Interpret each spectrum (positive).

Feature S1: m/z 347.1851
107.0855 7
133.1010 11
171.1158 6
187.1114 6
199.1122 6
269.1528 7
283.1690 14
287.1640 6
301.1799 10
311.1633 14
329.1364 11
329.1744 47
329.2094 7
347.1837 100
Peaks explained: 329.1744 C20H25O4+, 311.1633 C20H23O3+, 283.1690 C19H23O2+, 133.1010 C10H13+. The ion is C20H27O5+. Retention 7.2 min.

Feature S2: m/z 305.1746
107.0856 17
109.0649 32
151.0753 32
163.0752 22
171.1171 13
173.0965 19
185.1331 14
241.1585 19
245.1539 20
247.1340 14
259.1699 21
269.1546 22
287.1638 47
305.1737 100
Fragments: 287.1638 C18H23O3+, 151.0753 C9H11O2+, 109.0649 C7H9O+. The ion is C18H25O4+. Retention 7.3 min.

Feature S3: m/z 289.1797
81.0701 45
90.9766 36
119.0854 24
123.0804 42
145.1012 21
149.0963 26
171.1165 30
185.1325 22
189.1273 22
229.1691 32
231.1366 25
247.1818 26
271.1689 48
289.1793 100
Fragment formulas: 271.1689 C18H23O2+, 81.0701 C6H9+. The ion is C18H25O3+. Retention 7.2 min.

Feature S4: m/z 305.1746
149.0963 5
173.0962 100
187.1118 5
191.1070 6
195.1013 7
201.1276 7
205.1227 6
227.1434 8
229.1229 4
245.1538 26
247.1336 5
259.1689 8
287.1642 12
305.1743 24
Assigned ions: 287.1642 C18H23O3+, 259.1689 C17H23O2+, 245.1538 C16H21O2+, 173.0962 C12H13O+. The ion is C18H25O4+. Retention 7.4 min.

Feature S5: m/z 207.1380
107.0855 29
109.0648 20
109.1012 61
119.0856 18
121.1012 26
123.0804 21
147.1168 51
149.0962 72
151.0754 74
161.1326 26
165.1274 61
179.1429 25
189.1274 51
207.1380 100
Assigned ions: 189.1274 C13H17O+, 165.1274 C11H17O+, 151.0754 C9H11O2+, 149.0962 C10H13O+, 147.1168 C11H15+, 109.1012 C8H13+. The ion is C13H19O2+. Retention 7.2 min.

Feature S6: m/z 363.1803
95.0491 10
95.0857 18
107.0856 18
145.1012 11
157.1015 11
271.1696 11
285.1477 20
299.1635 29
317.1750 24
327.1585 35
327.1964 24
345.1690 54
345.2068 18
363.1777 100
Unknown. Retention 7.2 min.

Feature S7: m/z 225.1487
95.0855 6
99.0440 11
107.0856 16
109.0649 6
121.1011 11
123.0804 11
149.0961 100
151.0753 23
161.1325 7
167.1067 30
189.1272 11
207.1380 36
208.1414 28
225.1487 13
Ion C13H21O3+, likely [M+H]+ of C13H20O3; structure open. Retention 7.2 min.

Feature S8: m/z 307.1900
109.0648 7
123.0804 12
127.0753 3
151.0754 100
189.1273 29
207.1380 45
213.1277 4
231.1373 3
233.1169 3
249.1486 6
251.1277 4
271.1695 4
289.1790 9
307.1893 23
Fragments: 207.1380 C13H19O2+, 189.1273 C13H17O+, 151.0754 C9H11O2+, 123.0804 C8H11O+. The ion is C18H27O4+. Retention 7.2 min.

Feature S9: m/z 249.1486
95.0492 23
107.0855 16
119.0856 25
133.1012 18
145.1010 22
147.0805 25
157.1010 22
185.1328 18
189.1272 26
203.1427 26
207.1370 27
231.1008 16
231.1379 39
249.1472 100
Main product ions: 231.1379 C15H19O2+, 207.1370 C13H19O2+, 203.1427 C14H19O+, 189.1272 C13H17O+, 147.0805 C10H11O+, 119.0856 C9H11+. The ion is C15H21O3+. Retention 7.2 min.

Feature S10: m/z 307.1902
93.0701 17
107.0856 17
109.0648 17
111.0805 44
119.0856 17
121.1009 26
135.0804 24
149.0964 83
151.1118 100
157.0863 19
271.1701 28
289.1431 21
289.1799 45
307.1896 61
Assigned ions: 289.1799 C18H25O3+, 271.1701 C18H23O2+, 151.1118 C10H15O+, 149.0964 C10H13O+, 121.1009 C9H13+, 111.0805 C7H11O+. The ion is C18H27O4+. Retention 7.4 min.

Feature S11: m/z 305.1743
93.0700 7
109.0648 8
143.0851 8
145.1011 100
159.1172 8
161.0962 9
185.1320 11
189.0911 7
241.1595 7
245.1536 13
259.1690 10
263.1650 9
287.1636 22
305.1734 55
Main product ions: 287.1636 C18H23O3+, 245.1536 C16H21O2+, 145.1011 C11H13+. The ion is C18H25O4+. Retention 7.2 min.

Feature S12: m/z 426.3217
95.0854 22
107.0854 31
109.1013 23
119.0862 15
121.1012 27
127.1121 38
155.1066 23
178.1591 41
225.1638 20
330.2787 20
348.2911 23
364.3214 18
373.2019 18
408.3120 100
Assigned ions: 408.3120 C24H42NO4+, 178.1591 C12H20N+, 127.1121 C8H15O+, 107.0854 C8H11+. The ion is C24H44NO5+. Retention 7.2 min.

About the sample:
Source given for the study: environmental samples
Acquired on: Q Exactive
Preparation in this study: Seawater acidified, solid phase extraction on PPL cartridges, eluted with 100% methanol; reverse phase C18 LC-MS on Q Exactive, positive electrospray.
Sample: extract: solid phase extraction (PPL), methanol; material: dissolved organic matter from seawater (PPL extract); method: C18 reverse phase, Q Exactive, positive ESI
Data set: Lab ETNP 2017 and 2018
